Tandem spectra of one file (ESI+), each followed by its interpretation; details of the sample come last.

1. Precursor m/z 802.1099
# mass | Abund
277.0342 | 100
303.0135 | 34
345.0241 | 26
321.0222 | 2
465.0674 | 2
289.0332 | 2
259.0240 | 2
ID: Ion C34H28NO22+, likely [M+NH4]+ of C34H24O22; structure open. Class: Tannins. Estimated probability 0.99. Retention time: 2.4 min.
Peak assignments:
m/z 277.0342 C13H9O7+
m/z 345.0241 C16H9O9+
Structure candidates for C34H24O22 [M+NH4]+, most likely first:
0.53 Pedunculagin, O=C1OCC2OC(O)C3OC(=O)c4cc(O)c(O)c(O)c4-c4c(cc(O)c(O)c4O)C(=O)OC3C2OC(=O)c2cc(O)c(O)c(O)c2-c2c1cc(O)c(O)c2O
0.08 Casuariin, O=C1OCC(O)C(C2OC(=O)c3cc(O)c(O)c(O)c3-c3c(O)c(O)c(O)c4c3C(=O)OC2C4O)OC(=O)c2cc(O)c(O)c(O)c2-c2c1cc(O)c(O)c2O
0.39 not listed

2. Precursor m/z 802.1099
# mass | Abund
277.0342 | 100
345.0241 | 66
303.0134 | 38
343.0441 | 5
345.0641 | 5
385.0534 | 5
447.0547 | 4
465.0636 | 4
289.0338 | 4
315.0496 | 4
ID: Ion C34H28NO22+, likely [M+NH4]+ of C34H24O22; structure open. Estimated probability 0.99. Retention time: 2.2 min.
Peak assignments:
m/z 277.0342 C13H9O7+
m/z 343.0441 C17H11O8+
m/z 345.0241 C16H9O9+
m/z 447.0547 C20H15O12+
Structure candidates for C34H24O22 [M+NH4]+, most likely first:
0.53 Pedunculagin, O=C1OCC2OC(O)C3OC(=O)c4cc(O)c(O)c(O)c4-c4c(cc(O)c(O)c4O)C(=O)OC3C2OC(=O)c2cc(O)c(O)c(O)c2-c2c1cc(O)c(O)c2O
0.08 Casuariin, O=C1OCC(O)C(C2OC(=O)c3cc(O)c(O)c(O)c3-c3c(O)c(O)c(O)c4c3C(=O)OC2C4O)OC(=O)c2cc(O)c(O)c(O)c2-c2c1cc(O)c(O)c2O
0.39 not listed

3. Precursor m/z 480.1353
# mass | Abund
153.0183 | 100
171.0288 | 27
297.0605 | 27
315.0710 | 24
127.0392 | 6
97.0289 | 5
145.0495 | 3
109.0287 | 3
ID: Ion formula C18H26NO14+; adduct and structure open. Estimated probability 0.97. Retention time: 2.5 min.
Peak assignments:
m/z 97.0289 C5H5O2+
m/z 127.0392 C6H7O3+
m/z 153.0183 C7H5O4+
m/z 171.0288 C7H7O5+
m/z 297.0605 C13H13O8+
m/z 315.0710 C13H15O9+

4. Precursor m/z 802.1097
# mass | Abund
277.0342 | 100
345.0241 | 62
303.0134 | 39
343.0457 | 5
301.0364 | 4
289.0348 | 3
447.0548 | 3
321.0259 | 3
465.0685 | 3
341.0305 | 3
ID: Ion C34H28NO22+, likely [M+NH4]+ of C34H24O22; structure open. Class: Tannins. Estimated probability 0.98. Retention time: 2.2 min.
Peak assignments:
m/z 277.0342 C13H9O7+
m/z 343.0457 C17H11O8+
m/z 345.0241 C16H9O9+
Structure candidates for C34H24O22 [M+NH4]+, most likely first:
0.53 Pedunculagin, O=C1OCC2OC(O)C3OC(=O)c4cc(O)c(O)c(O)c4-c4c(cc(O)c(O)c4O)C(=O)OC3C2OC(=O)c2cc(O)c(O)c(O)c2-c2c1cc(O)c(O)c2O
0.08 Casuariin, O=C1OCC(O)C(C2OC(=O)c3cc(O)c(O)c(O)c3-c3c(O)c(O)c(O)c4c3C(=O)OC2C4O)OC(=O)c2cc(O)c(O)c(O)c2-c2c1cc(O)c(O)c2O
0.39 not listed

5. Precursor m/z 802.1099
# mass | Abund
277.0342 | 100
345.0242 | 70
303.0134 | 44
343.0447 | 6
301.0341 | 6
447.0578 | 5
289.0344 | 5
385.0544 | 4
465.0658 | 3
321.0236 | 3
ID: Ion C34H28NO22+, likely [M+NH4]+ of C34H24O22; structure open. Estimated probability 0.99. Retention time: 2.1 min.
Peak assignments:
m/z 277.0342 C13H9O7+
m/z 289.0344 C14H9O7+
m/z 301.0341 C15H9O7+
m/z 343.0447 C17H11O8+
m/z 345.0242 C16H9O9+
Structure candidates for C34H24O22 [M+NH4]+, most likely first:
0.53 Pedunculagin, O=C1OCC2OC(O)C3OC(=O)c4cc(O)c(O)c(O)c4-c4c(cc(O)c(O)c4O)C(=O)OC3C2OC(=O)c2cc(O)c(O)c(O)c2-c2c1cc(O)c(O)c2O
0.08 Casuariin, O=C1OCC(O)C(C2OC(=O)c3cc(O)c(O)c(O)c3-c3c(O)c(O)c(O)c4c3C(=O)OC2C4O)OC(=O)c2cc(O)c(O)c(O)c2-c2c1cc(O)c(O)c2O
0.39 not listed

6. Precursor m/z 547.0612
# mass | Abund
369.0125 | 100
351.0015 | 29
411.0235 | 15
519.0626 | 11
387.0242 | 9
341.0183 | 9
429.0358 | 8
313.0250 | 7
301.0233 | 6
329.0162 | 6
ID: Not annotated. Retention time: 2.5 min.

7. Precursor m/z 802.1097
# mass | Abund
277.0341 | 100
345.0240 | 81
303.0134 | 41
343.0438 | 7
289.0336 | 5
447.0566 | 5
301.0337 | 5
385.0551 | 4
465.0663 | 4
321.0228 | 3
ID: Ion C34H28NO22+, likely [M+NH4]+ of C34H24O22; structure open. Class: Tannins. Estimated probability 0.99. Retention time: 2.3 min.
Peak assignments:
m/z 277.0341 C13H9O7+
m/z 289.0336 C14H9O7+
m/z 301.0337 C15H9O7+
m/z 345.0240 C16H9O9+
m/z 385.0551 C19H13O9+
m/z 447.0566 C20H15O12+
m/z 465.0663 C20H17O13+
Structure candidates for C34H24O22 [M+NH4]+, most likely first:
0.53 Pedunculagin, O=C1OCC2OC(O)C3OC(=O)c4cc(O)c(O)c(O)c4-c4c(cc(O)c(O)c4O)C(=O)OC3C2OC(=O)c2cc(O)c(O)c(O)c2-c2c1cc(O)c(O)c2O
0.08 Casuariin, O=C1OCC(O)C(C2OC(=O)c3cc(O)c(O)c(O)c3-c3c(O)c(O)c(O)c4c3C(=O)OC2C4O)OC(=O)c2cc(O)c(O)c(O)c2-c2c1cc(O)c(O)c2O
0.39 not listed

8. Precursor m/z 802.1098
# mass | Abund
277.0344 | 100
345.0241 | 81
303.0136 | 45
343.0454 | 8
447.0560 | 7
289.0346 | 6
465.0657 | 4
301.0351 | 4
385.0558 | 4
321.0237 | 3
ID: Ion C34H28NO22+, likely [M+NH4]+ of C34H24O22; structure open. Class: Tannins. Estimated probability 0.99. Retention time: 2.1 min.
Peak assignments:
m/z 277.0344 C13H9O7+
m/z 289.0346 C14H9O7+
m/z 343.0454 C17H11O8+
m/z 345.0241 C16H9O9+
m/z 447.0560 C20H15O12+
m/z 465.0657 C20H17O13+
Structure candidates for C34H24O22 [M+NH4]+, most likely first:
0.53 Pedunculagin, O=C1OCC2OC(O)C3OC(=O)c4cc(O)c(O)c(O)c4-c4c(cc(O)c(O)c4O)C(=O)OC3C2OC(=O)c2cc(O)c(O)c(O)c2-c2c1cc(O)c(O)c2O
0.08 Casuariin, O=C1OCC(O)C(C2OC(=O)c3cc(O)c(O)c(O)c3-c3c(O)c(O)c(O)c4c3C(=O)OC2C4O)OC(=O)c2cc(O)c(O)c(O)c2-c2c1cc(O)c(O)c2O
0.39 not listed

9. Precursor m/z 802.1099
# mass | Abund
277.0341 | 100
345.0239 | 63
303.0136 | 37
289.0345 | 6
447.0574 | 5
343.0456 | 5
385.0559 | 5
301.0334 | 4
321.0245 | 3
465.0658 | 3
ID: Ion C34H28NO22+, likely [M+NH4]+ of C34H24O22; structure open. Class: Tannins. Estimated probability 0.99. Retention time: 2.2 min.
Peak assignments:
m/z 277.0341 C13H9O7+
m/z 289.0345 C14H9O7+
m/z 343.0456 C17H11O8+
m/z 345.0239 C16H9O9+
m/z 385.0559 C19H13O9+
m/z 447.0574 C20H15O12+
Structure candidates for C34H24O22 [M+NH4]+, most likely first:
0.53 Pedunculagin, O=C1OCC2OC(O)C3OC(=O)c4cc(O)c(O)c(O)c4-c4c(cc(O)c(O)c4O)C(=O)OC3C2OC(=O)c2cc(O)c(O)c(O)c2-c2c1cc(O)c(O)c2O
0.08 Casuariin, O=C1OCC(O)C(C2OC(=O)c3cc(O)c(O)c(O)c3-c3c(O)c(O)c(O)c4c3C(=O)OC2C4O)OC(=O)c2cc(O)c(O)c(O)c2-c2c1cc(O)c(O)c2O
0.39 not listed

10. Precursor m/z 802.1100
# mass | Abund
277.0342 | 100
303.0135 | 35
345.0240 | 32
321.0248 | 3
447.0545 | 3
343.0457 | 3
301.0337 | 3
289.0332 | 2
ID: Ion C34H28NO22+, likely [M+NH4]+ of C34H24O22; structure open. Class: Tannins. Estimated probability 0.99. Retention time: 2.4 min.
Peak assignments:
m/z 277.0342 C13H9O7+
m/z 345.0240 C16H9O9+
Structure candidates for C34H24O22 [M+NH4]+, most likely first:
0.53 Pedunculagin, O=C1OCC2OC(O)C3OC(=O)c4cc(O)c(O)c(O)c4-c4c(cc(O)c(O)c4O)C(=O)OC3C2OC(=O)c2cc(O)c(O)c(O)c2-c2c1cc(O)c(O)c2O
0.08 Casuariin, O=C1OCC(O)C(C2OC(=O)c3cc(O)c(O)c(O)c3-c3c(O)c(O)c(O)c4c3C(=O)OC2C4O)OC(=O)c2cc(O)c(O)c(O)c2-c2c1cc(O)c(O)c2O
0.39 not listed

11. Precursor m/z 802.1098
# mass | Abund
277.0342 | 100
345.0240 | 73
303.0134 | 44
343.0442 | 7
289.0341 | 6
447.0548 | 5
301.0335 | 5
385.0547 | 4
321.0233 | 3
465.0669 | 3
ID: Ion C34H28NO22+, likely [M+NH4]+ of C34H24O22; structure open. Estimated probability 0.99. Retention time: 2.3 min.
Peak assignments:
m/z 277.0342 C13H9O7+
m/z 289.0341 C14H9O7+
m/z 301.0335 C15H9O7+
m/z 343.0442 C17H11O8+
m/z 345.0240 C16H9O9+
m/z 447.0548 C20H15O12+
Structure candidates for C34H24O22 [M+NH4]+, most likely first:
0.53 Pedunculagin, O=C1OCC2OC(O)C3OC(=O)c4cc(O)c(O)c(O)c4-c4c(cc(O)c(O)c4O)C(=O)OC3C2OC(=O)c2cc(O)c(O)c(O)c2-c2c1cc(O)c(O)c2O
0.08 Casuariin, O=C1OCC(O)C(C2OC(=O)c3cc(O)c(O)c(O)c3-c3c(O)c(O)c(O)c4c3C(=O)OC2C4O)OC(=O)c2cc(O)c(O)c(O)c2-c2c1cc(O)c(O)c2O
0.39 not listed

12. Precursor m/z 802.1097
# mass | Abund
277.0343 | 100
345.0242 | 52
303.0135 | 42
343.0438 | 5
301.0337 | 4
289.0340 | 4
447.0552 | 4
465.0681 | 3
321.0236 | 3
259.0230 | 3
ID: Ion C34H28NO22+, likely [M+NH4]+ of C34H24O22; structure open. Estimated probability 0.99. Retention time: 2.4 min.
Peak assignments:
m/z 277.0343 C13H9O7+
m/z 301.0337 C15H9O7+
m/z 345.0242 C16H9O9+
Structure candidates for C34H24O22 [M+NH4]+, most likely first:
0.53 Pedunculagin, O=C1OCC2OC(O)C3OC(=O)c4cc(O)c(O)c(O)c4-c4c(cc(O)c(O)c4O)C(=O)OC3C2OC(=O)c2cc(O)c(O)c(O)c2-c2c1cc(O)c(O)c2O
0.08 Casuariin, O=C1OCC(O)C(C2OC(=O)c3cc(O)c(O)c(O)c3-c3c(O)c(O)c(O)c4c3C(=O)OC2C4O)OC(=O)c2cc(O)c(O)c(O)c2-c2c1cc(O)c(O)c2O
0.39 not listed

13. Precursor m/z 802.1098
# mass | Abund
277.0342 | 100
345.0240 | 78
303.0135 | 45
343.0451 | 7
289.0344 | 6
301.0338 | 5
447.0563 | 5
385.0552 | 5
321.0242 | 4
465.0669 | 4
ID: Ion C34H28NO22+, likely [M+NH4]+ of C34H24O22; structure open. Estimated probability 0.99. Retention time: 2.1 min.
Peak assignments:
m/z 277.0342 C13H9O7+
m/z 289.0344 C14H9O7+
m/z 301.0338 C15H9O7+
m/z 321.0242 C14H9O9+
m/z 343.0451 C17H11O8+
m/z 345.0240 C16H9O9+
m/z 385.0552 C19H13O9+
m/z 447.0563 C20H15O12+
Structure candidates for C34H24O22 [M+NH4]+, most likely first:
0.53 Pedunculagin, O=C1OCC2OC(O)C3OC(=O)c4cc(O)c(O)c(O)c4-c4c(cc(O)c(O)c4O)C(=O)OC3C2OC(=O)c2cc(O)c(O)c(O)c2-c2c1cc(O)c(O)c2O
0.08 Casuariin, O=C1OCC(O)C(C2OC(=O)c3cc(O)c(O)c(O)c3-c3c(O)c(O)c(O)c4c3C(=O)OC2C4O)OC(=O)c2cc(O)c(O)c(O)c2-c2c1cc(O)c(O)c2O
0.39 not listed

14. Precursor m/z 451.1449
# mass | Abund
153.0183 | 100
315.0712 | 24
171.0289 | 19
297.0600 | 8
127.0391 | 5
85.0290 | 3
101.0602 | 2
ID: Ion C18H27O13+, likely [M+H]+ of C18H26O13; structure open. Estimated probability 0.99. Retention time: 2.4 min.
Peak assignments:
m/z 127.0391 C6H7O3+
m/z 153.0183 C7H5O4+
m/z 171.0289 C7H7O5+
m/z 315.0712 C13H15O9+
Structure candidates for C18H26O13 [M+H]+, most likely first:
0.12 CC(O)(CO)C(O)COC1OC(COC(=O)c2cc(O)c(O)c(O)c2)C(O)C(O)C1O
0.06 CC(O)(COC1OC(COC(=O)c2cc(O)c(O)c(O)c2)C(O)C(O)C1O)C(O)CO (in silico)
0.82 not listed

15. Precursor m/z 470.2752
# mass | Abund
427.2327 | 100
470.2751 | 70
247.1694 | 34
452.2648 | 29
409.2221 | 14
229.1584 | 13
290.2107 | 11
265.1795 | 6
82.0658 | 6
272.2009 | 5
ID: Ion formula C24H40NO8+; adduct and structure open. Estimated probability 0.99. Retention time: 2.2 min.
Peak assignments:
m/z 82.0658 C5H8N+
m/z 229.1584 C16H21O+
m/z 247.1694 C16H23O2+
m/z 265.1795 C16H25O3+
m/z 272.2009 C18H26NO+
m/z 290.2107 C18H28NO2+
m/z 409.2221 C22H33O7+ (C2H7NO lost)
m/z 427.2327 C22H35O8+ (C2H5N lost)
m/z 452.2648 C24H38NO7+ (H2O lost)
m/z 470.2751 precursor

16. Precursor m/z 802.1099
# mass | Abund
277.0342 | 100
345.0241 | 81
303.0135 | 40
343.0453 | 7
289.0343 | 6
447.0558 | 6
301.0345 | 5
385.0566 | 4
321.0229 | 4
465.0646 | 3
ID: Ion C34H28NO22+, likely [M+NH4]+ of C34H24O22; structure open. Class: Tannins. Estimated probability 0.99. Retention time: 2.3 min.
Peak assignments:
m/z 277.0342 C13H9O7+
m/z 289.0343 C14H9O7+
m/z 301.0345 C15H9O7+
m/z 343.0453 C17H11O8+
m/z 345.0241 C16H9O9+
m/z 447.0558 C20H15O12+
Structure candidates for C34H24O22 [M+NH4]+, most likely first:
0.53 Pedunculagin, O=C1OCC2OC(O)C3OC(=O)c4cc(O)c(O)c(O)c4-c4c(cc(O)c(O)c4O)C(=O)OC3C2OC(=O)c2cc(O)c(O)c(O)c2-c2c1cc(O)c(O)c2O
0.08 Casuariin, O=C1OCC(O)C(C2OC(=O)c3cc(O)c(O)c(O)c3-c3c(O)c(O)c(O)c4c3C(=O)OC2C4O)OC(=O)c2cc(O)c(O)c(O)c2-c2c1cc(O)c(O)c2O
0.39 not listed

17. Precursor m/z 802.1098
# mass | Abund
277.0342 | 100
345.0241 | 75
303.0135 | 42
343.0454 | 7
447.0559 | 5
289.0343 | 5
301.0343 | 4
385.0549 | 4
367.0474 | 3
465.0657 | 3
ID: Ion C34H28NO22+, likely [M+NH4]+ of C34H24O22; structure open. Estimated probability 0.99. Retention time: 2.3 min.
Peak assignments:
m/z 277.0342 C13H9O7+
m/z 289.0343 C14H9O7+
m/z 301.0343 C15H9O7+
m/z 343.0454 C17H11O8+
m/z 345.0241 C16H9O9+
m/z 447.0559 C20H15O12+
Structure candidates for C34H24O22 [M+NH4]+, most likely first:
0.53 Pedunculagin, O=C1OCC2OC(O)C3OC(=O)c4cc(O)c(O)c(O)c4-c4c(cc(O)c(O)c4O)C(=O)OC3C2OC(=O)c2cc(O)c(O)c(O)c2-c2c1cc(O)c(O)c2O
0.08 Casuariin, O=C1OCC(O)C(C2OC(=O)c3cc(O)c(O)c(O)c3-c3c(O)c(O)c(O)c4c3C(=O)OC2C4O)OC(=O)c2cc(O)c(O)c(O)c2-c2c1cc(O)c(O)c2O
0.39 not listed

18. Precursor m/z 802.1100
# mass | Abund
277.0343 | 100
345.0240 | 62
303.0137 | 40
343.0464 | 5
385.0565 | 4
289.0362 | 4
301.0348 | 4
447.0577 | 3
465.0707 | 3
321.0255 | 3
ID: Ion C34H28NO22+, likely [M+NH4]+ of C34H24O22; structure open. Estimated probability 0.99. Retention time: 2.2 min.
Peak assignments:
m/z 277.0343 C13H9O7+
m/z 345.0240 C16H9O9+
m/z 385.0565 C19H13O9+
Structure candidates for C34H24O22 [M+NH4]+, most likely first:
0.53 Pedunculagin, O=C1OCC2OC(O)C3OC(=O)c4cc(O)c(O)c(O)c4-c4c(cc(O)c(O)c4O)C(=O)OC3C2OC(=O)c2cc(O)c(O)c(O)c2-c2c1cc(O)c(O)c2O
0.08 Casuariin, O=C1OCC(O)C(C2OC(=O)c3cc(O)c(O)c(O)c3-c3c(O)c(O)c(O)c4c3C(=O)OC2C4O)OC(=O)c2cc(O)c(O)c(O)c2-c2c1cc(O)c(O)c2O
0.39 not listed

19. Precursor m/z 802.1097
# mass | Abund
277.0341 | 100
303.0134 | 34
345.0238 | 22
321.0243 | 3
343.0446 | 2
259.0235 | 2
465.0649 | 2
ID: Ion C34H28NO22+, likely [M+NH4]+ of C34H24O22; structure open. Class: Tannins. Estimated probability 0.99. Retention time: 2.5 min.
Peak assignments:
m/z 277.0341 C13H9O7+
m/z 345.0238 C16H9O9+
Structure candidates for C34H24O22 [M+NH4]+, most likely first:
0.53 Pedunculagin, O=C1OCC2OC(O)C3OC(=O)c4cc(O)c(O)c(O)c4-c4c(cc(O)c(O)c4O)C(=O)OC3C2OC(=O)c2cc(O)c(O)c(O)c2-c2c1cc(O)c(O)c2O
0.08 Casuariin, O=C1OCC(O)C(C2OC(=O)c3cc(O)c(O)c(O)c3-c3c(O)c(O)c(O)c4c3C(=O)OC2C4O)OC(=O)c2cc(O)c(O)c(O)c2-c2c1cc(O)c(O)c2O
0.39 not listed

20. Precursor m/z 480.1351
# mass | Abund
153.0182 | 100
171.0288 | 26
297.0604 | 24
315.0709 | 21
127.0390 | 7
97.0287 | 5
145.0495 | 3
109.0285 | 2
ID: Ion C18H26NO14+, likely [M+NH4]+ of C18H22O14; structure open. Estimated probability 0.92. Retention time: 2.4 min.
Peak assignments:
m/z 97.0287 C5H5O2+
m/z 127.0390 C6H7O3+
m/z 153.0182 C7H5O4+
m/z 171.0288 C7H7O5+
m/z 297.0604 C13H13O8+
m/z 315.0709 C13H15O9+

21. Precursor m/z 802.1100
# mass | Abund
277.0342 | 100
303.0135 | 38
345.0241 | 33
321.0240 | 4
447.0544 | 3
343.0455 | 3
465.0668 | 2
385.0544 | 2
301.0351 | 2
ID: Ion C34H28NO22+, likely [M+NH4]+ of C34H24O22; structure open. Class: Tannins. Estimated probability 0.99. Retention time: 2.4 min.
Peak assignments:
m/z 277.0342 C13H9O7+
m/z 345.0241 C16H9O9+
Structure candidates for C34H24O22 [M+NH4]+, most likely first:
0.53 Pedunculagin, O=C1OCC2OC(O)C3OC(=O)c4cc(O)c(O)c(O)c4-c4c(cc(O)c(O)c4O)C(=O)OC3C2OC(=O)c2cc(O)c(O)c(O)c2-c2c1cc(O)c(O)c2O
0.08 Casuariin, O=C1OCC(O)C(C2OC(=O)c3cc(O)c(O)c(O)c3-c3c(O)c(O)c(O)c4c3C(=O)OC2C4O)OC(=O)c2cc(O)c(O)c(O)c2-c2c1cc(O)c(O)c2O
0.39 not listed

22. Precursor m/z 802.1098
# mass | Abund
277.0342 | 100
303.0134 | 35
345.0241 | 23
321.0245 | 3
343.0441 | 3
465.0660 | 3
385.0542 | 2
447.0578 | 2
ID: Ion C34H28NO22+, likely [M+NH4]+ of C34H24O22; structure open. Class: Tannins. Estimated probability 0.99. Retention time: 2.4 min.
Peak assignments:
m/z 277.0342 C13H9O7+
m/z 345.0241 C16H9O9+
Structure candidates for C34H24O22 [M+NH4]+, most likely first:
0.53 Pedunculagin, O=C1OCC2OC(O)C3OC(=O)c4cc(O)c(O)c(O)c4-c4c(cc(O)c(O)c4O)C(=O)OC3C2OC(=O)c2cc(O)c(O)c(O)c2-c2c1cc(O)c(O)c2O
0.08 Casuariin, O=C1OCC(O)C(C2OC(=O)c3cc(O)c(O)c(O)c3-c3c(O)c(O)c(O)c4c3C(=O)OC2C4O)OC(=O)c2cc(O)c(O)c(O)c2-c2c1cc(O)c(O)c2O
0.39 not listed

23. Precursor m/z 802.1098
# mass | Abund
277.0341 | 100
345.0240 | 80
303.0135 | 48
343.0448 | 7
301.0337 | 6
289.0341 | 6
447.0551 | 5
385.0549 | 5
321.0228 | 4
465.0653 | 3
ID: Ion C34H28NO22+, likely [M+NH4]+ of C34H24O22; structure open. Class: Tannins. Estimated probability 0.99. Retention time: 2.3 min.
Peak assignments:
m/z 277.0341 C13H9O7+
m/z 289.0341 C14H9O7+
m/z 301.0337 C15H9O7+
m/z 343.0448 C17H11O8+
m/z 345.0240 C16H9O9+
m/z 385.0549 C19H13O9+
m/z 447.0551 C20H15O12+
Structure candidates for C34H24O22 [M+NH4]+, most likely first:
0.53 Pedunculagin, O=C1OCC2OC(O)C3OC(=O)c4cc(O)c(O)c(O)c4-c4c(cc(O)c(O)c4O)C(=O)OC3C2OC(=O)c2cc(O)c(O)c(O)c2-c2c1cc(O)c(O)c2O
0.08 Casuariin, O=C1OCC(O)C(C2OC(=O)c3cc(O)c(O)c(O)c3-c3c(O)c(O)c(O)c4c3C(=O)OC2C4O)OC(=O)c2cc(O)c(O)c(O)c2-c2c1cc(O)c(O)c2O
0.39 not listed

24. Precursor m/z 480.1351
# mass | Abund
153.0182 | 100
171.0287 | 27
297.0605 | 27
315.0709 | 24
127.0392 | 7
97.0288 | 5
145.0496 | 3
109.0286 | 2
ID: Ion formula C18H26NO14+; adduct and structure open. Estimated probability 0.97. Retention time: 2.5 min.
Peak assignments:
m/z 97.0288 C5H5O2+
m/z 127.0392 C6H7O3+
m/z 153.0182 C7H5O4+
m/z 171.0287 C7H7O5+
m/z 297.0605 C13H13O8+
m/z 315.0709 C13H15O9+

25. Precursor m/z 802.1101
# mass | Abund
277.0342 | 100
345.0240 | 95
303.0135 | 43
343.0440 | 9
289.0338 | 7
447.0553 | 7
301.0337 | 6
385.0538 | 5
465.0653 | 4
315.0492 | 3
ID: Ion C34H28NO22+, likely [M+NH4]+ of C34H24O22; structure open. Class: Tannins. Estimated probability 0.98. Retention time: 2.2 min.
Peak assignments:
m/z 277.0342 C13H9O7+
m/z 289.0338 C14H9O7+
m/z 301.0337 C15H9O7+
m/z 345.0240 C16H9O9+
m/z 447.0553 C20H15O12+
Structure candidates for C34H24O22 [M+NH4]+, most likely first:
0.53 Pedunculagin, O=C1OCC2OC(O)C3OC(=O)c4cc(O)c(O)c(O)c4-c4c(cc(O)c(O)c4O)C(=O)OC3C2OC(=O)c2cc(O)c(O)c(O)c2-c2c1cc(O)c(O)c2O
0.08 Casuariin, O=C1OCC(O)C(C2OC(=O)c3cc(O)c(O)c(O)c3-c3c(O)c(O)c(O)c4c3C(=O)OC2C4O)OC(=O)c2cc(O)c(O)c(O)c2-c2c1cc(O)c(O)c2O
0.39 not listed

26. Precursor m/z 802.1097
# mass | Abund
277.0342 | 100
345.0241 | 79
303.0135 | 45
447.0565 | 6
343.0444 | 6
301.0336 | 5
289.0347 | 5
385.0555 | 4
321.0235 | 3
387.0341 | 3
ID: Ion C34H28NO22+, likely [M+NH4]+ of C34H24O22; structure open. Estimated probability 0.99. Retention time: 2.1 min.
Peak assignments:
m/z 277.0342 C13H9O7+
m/z 289.0347 C14H9O7+
m/z 301.0336 C15H9O7+
m/z 343.0444 C17H11O8+
m/z 345.0241 C16H9O9+
m/z 385.0555 C19H13O9+
m/z 447.0565 C20H15O12+
Structure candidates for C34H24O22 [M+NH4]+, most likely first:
0.53 Pedunculagin, O=C1OCC2OC(O)C3OC(=O)c4cc(O)c(O)c(O)c4-c4c(cc(O)c(O)c4O)C(=O)OC3C2OC(=O)c2cc(O)c(O)c(O)c2-c2c1cc(O)c(O)c2O
0.08 Casuariin, O=C1OCC(O)C(C2OC(=O)c3cc(O)c(O)c(O)c3-c3c(O)c(O)c(O)c4c3C(=O)OC2C4O)OC(=O)c2cc(O)c(O)c(O)c2-c2c1cc(O)c(O)c2O
0.39 not listed

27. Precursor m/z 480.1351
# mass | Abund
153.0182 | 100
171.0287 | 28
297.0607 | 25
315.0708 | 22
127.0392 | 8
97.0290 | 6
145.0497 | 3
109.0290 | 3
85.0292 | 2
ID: Ion formula C18H26NO14+; adduct and structure open. Estimated probability 0.97. Retention time: 2.1 min.
Peak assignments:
m/z 97.0290 C5H5O2+
m/z 127.0392 C6H7O3+
m/z 153.0182 C7H5O4+
m/z 171.0287 C7H7O5+
m/z 297.0607 C13H13O8+
m/z 315.0708 C13H15O9+

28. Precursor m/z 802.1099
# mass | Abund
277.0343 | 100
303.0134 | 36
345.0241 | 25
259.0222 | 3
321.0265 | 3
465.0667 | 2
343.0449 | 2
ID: Ion C34H28NO22+, likely [M+NH4]+ of C34H24O22; structure open. Class: Tannins. Estimated probability 0.99. Retention time: 2.5 min.
Peak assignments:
m/z 277.0343 C13H9O7+
m/z 345.0241 C16H9O9+
Structure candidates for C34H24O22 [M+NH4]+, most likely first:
0.53 Pedunculagin, O=C1OCC2OC(O)C3OC(=O)c4cc(O)c(O)c(O)c4-c4c(cc(O)c(O)c4O)C(=O)OC3C2OC(=O)c2cc(O)c(O)c(O)c2-c2c1cc(O)c(O)c2O
0.08 Casuariin, O=C1OCC(O)C(C2OC(=O)c3cc(O)c(O)c(O)c3-c3c(O)c(O)c(O)c4c3C(=O)OC2C4O)OC(=O)c2cc(O)c(O)c(O)c2-c2c1cc(O)c(O)c2O
0.39 not listed

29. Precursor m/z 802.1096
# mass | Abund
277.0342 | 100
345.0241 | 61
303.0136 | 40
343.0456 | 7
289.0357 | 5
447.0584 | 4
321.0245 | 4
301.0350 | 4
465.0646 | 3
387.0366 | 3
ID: Ion C34H28NO22+, likely [M+NH4]+ of C34H24O22; structure open. Estimated probability 0.99. Retention time: 2.2 min.
Peak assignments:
m/z 277.0342 C13H9O7+
m/z 343.0456 C17H11O8+
m/z 345.0241 C16H9O9+
Structure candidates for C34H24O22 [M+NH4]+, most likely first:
0.53 Pedunculagin, O=C1OCC2OC(O)C3OC(=O)c4cc(O)c(O)c(O)c4-c4c(cc(O)c(O)c4O)C(=O)OC3C2OC(=O)c2cc(O)c(O)c(O)c2-c2c1cc(O)c(O)c2O
0.08 Casuariin, O=C1OCC(O)C(C2OC(=O)c3cc(O)c(O)c(O)c3-c3c(O)c(O)c(O)c4c3C(=O)OC2C4O)OC(=O)c2cc(O)c(O)c(O)c2-c2c1cc(O)c(O)c2O
0.39 not listed

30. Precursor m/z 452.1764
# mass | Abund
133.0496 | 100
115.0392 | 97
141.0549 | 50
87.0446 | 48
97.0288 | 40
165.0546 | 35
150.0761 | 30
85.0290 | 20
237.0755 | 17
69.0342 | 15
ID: Ion formula C18H30NO12+; adduct and structure open. Estimated probability 1.00. Retention time: 2.4 min.
Peak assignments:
m/z 69.0342 C4H5O+
m/z 85.0290 C4H5O2+
m/z 87.0446 C4H7O2+
m/z 97.0288 C5H5O2+
m/z 115.0392 C5H7O3+
m/z 133.0496 C5H9O4+
m/z 141.0549 C7H9O3+
m/z 150.0761 C5H12NO4+
m/z 165.0546 C9H9O3+
m/z 237.0755 C12H13O5+

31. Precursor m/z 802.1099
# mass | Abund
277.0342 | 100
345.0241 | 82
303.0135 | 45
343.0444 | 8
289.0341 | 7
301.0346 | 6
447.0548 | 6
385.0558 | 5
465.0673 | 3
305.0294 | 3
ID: Ion C34H28NO22+, likely [M+NH4]+ of C34H24O22; structure open. Class: Tannins. Estimated probability 0.99. Retention time: 2.1 min.
Peak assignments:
m/z 277.0342 C13H9O7+
m/z 289.0341 C14H9O7+
m/z 301.0346 C15H9O7+
m/z 343.0444 C17H11O8+
m/z 345.0241 C16H9O9+
m/z 385.0558 C19H13O9+
m/z 447.0548 C20H15O12+
Structure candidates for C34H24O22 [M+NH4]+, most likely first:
0.53 Pedunculagin, O=C1OCC2OC(O)C3OC(=O)c4cc(O)c(O)c(O)c4-c4c(cc(O)c(O)c4O)C(=O)OC3C2OC(=O)c2cc(O)c(O)c(O)c2-c2c1cc(O)c(O)c2O
0.08 Casuariin, O=C1OCC(O)C(C2OC(=O)c3cc(O)c(O)c(O)c3-c3c(O)c(O)c(O)c4c3C(=O)OC2C4O)OC(=O)c2cc(O)c(O)c(O)c2-c2c1cc(O)c(O)c2O
0.39 not listed

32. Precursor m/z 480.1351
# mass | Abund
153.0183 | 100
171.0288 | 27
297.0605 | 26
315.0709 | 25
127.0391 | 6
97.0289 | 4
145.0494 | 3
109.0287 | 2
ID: Ion formula C18H26NO14+; adduct and structure open. Estimated probability 0.97. Retention time: 2.4 min.
Peak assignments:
m/z 97.0289 C5H5O2+
m/z 127.0391 C6H7O3+
m/z 153.0183 C7H5O4+
m/z 171.0288 C7H7O5+
m/z 297.0605 C13H13O8+
m/z 315.0709 C13H15O9+

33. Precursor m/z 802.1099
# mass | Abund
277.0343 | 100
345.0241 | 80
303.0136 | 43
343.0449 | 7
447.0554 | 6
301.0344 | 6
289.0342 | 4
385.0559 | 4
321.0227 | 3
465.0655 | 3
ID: Ion C34H28NO22+, likely [M+NH4]+ of C34H24O22; structure open. Class: Tannins. Estimated probability 0.99. Retention time: 2.3 min.
Peak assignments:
m/z 277.0343 C13H9O7+
m/z 289.0342 C14H9O7+
m/z 301.0344 C15H9O7+
m/z 343.0449 C17H11O8+
m/z 345.0241 C16H9O9+
m/z 447.0554 C20H15O12+
Structure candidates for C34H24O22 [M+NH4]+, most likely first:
0.53 Pedunculagin, O=C1OCC2OC(O)C3OC(=O)c4cc(O)c(O)c(O)c4-c4c(cc(O)c(O)c4O)C(=O)OC3C2OC(=O)c2cc(O)c(O)c(O)c2-c2c1cc(O)c(O)c2O
0.08 Casuariin, O=C1OCC(O)C(C2OC(=O)c3cc(O)c(O)c(O)c3-c3c(O)c(O)c(O)c4c3C(=O)OC2C4O)OC(=O)c2cc(O)c(O)c(O)c2-c2c1cc(O)c(O)c2O
0.39 not listed

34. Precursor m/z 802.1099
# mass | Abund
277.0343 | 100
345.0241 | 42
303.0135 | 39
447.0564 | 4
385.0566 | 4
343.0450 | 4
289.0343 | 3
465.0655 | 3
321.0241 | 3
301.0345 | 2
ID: Ion C34H28NO22+, likely [M+NH4]+ of C34H24O22; structure open. Class: Tannins. Estimated probability 0.99. Retention time: 2.4 min.
Peak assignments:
m/z 277.0343 C13H9O7+
m/z 345.0241 C16H9O9+
m/z 447.0564 C20H15O12+
Structure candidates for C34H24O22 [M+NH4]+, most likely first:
0.53 Pedunculagin, O=C1OCC2OC(O)C3OC(=O)c4cc(O)c(O)c(O)c4-c4c(cc(O)c(O)c4O)C(=O)OC3C2OC(=O)c2cc(O)c(O)c(O)c2-c2c1cc(O)c(O)c2O
0.08 Casuariin, O=C1OCC(O)C(C2OC(=O)c3cc(O)c(O)c(O)c3-c3c(O)c(O)c(O)c4c3C(=O)OC2C4O)OC(=O)c2cc(O)c(O)c(O)c2-c2c1cc(O)c(O)c2O
0.39 not listed

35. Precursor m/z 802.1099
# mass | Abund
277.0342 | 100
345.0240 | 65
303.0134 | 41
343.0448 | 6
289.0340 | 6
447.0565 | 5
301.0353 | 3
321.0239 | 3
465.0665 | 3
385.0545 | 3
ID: Ion C34H28NO22+, likely [M+NH4]+ of C34H24O22; structure open. Class: Tannins. Estimated probability 0.99. Retention time: 2.4 min.
Peak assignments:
m/z 277.0342 C13H9O7+
m/z 289.0340 C14H9O7+
m/z 343.0448 C17H11O8+
m/z 345.0240 C16H9O9+
m/z 447.0565 C20H15O12+
Structure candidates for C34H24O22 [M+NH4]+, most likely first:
0.53 Pedunculagin, O=C1OCC2OC(O)C3OC(=O)c4cc(O)c(O)c(O)c4-c4c(cc(O)c(O)c4O)C(=O)OC3C2OC(=O)c2cc(O)c(O)c(O)c2-c2c1cc(O)c(O)c2O
0.08 Casuariin, O=C1OCC(O)C(C2OC(=O)c3cc(O)c(O)c(O)c3-c3c(O)c(O)c(O)c4c3C(=O)OC2C4O)OC(=O)c2cc(O)c(O)c(O)c2-c2c1cc(O)c(O)c2O
0.39 not listed

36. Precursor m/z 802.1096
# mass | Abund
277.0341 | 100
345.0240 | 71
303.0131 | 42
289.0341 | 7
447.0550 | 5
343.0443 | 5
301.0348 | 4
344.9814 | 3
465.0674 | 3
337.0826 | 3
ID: Ion C34H28NO22+, likely [M+NH4]+ of C34H24O22; structure open. Class: Tannins. Estimated probability 0.99. Retention time: 2.2 min.
Peak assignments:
m/z 277.0341 C13H9O7+
m/z 289.0341 C14H9O7+
m/z 343.0443 C17H11O8+
m/z 345.0240 C16H9O9+
m/z 447.0550 C20H15O12+
Structure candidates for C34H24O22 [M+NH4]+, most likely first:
0.53 Pedunculagin, O=C1OCC2OC(O)C3OC(=O)c4cc(O)c(O)c(O)c4-c4c(cc(O)c(O)c4O)C(=O)OC3C2OC(=O)c2cc(O)c(O)c(O)c2-c2c1cc(O)c(O)c2O
0.08 Casuariin, O=C1OCC(O)C(C2OC(=O)c3cc(O)c(O)c(O)c3-c3c(O)c(O)c(O)c4c3C(=O)OC2C4O)OC(=O)c2cc(O)c(O)c(O)c2-c2c1cc(O)c(O)c2O
0.39 not listed

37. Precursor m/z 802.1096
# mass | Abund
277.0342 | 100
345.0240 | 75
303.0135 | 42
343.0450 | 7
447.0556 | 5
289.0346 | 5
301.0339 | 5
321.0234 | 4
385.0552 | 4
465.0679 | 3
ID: Ion C34H28NO22+, likely [M+NH4]+ of C34H24O22; structure open. Class: Tannins. Estimated probability 0.99. Retention time: 2.3 min.
Peak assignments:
m/z 277.0342 C13H9O7+
m/z 289.0346 C14H9O7+
m/z 301.0339 C15H9O7+
m/z 343.0450 C17H11O8+
m/z 345.0240 C16H9O9+
m/z 447.0556 C20H15O12+
Structure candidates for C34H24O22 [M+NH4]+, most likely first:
0.53 Pedunculagin, O=C1OCC2OC(O)C3OC(=O)c4cc(O)c(O)c(O)c4-c4c(cc(O)c(O)c4O)C(=O)OC3C2OC(=O)c2cc(O)c(O)c(O)c2-c2c1cc(O)c(O)c2O
0.08 Casuariin, O=C1OCC(O)C(C2OC(=O)c3cc(O)c(O)c(O)c3-c3c(O)c(O)c(O)c4c3C(=O)OC2C4O)OC(=O)c2cc(O)c(O)c(O)c2-c2c1cc(O)c(O)c2O
0.39 not listed

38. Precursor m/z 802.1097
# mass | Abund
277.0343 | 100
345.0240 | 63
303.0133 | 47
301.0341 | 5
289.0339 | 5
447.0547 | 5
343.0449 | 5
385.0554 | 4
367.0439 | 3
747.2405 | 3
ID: Ion C34H28NO22+, likely [M+NH4]+ of C34H24O22; structure open. Class: Tannins. Estimated probability 0.98. Retention time: 2.2 min.
Peak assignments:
m/z 277.0343 C13H9O7+
m/z 289.0339 C14H9O7+
m/z 301.0341 C15H9O7+
m/z 343.0449 C17H11O8+
m/z 345.0240 C16H9O9+
Structure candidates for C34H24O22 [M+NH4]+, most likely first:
0.53 Pedunculagin, O=C1OCC2OC(O)C3OC(=O)c4cc(O)c(O)c(O)c4-c4c(cc(O)c(O)c4O)C(=O)OC3C2OC(=O)c2cc(O)c(O)c(O)c2-c2c1cc(O)c(O)c2O
0.08 Casuariin, O=C1OCC(O)C(C2OC(=O)c3cc(O)c(O)c(O)c3-c3c(O)c(O)c(O)c4c3C(=O)OC2C4O)OC(=O)c2cc(O)c(O)c(O)c2-c2c1cc(O)c(O)c2O
0.39 not listed

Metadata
Organism: Neolitsea sericea
Acquired on: Orbitrap Fusion
Sample: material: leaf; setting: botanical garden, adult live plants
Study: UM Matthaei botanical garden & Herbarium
Tags: Plant peptides
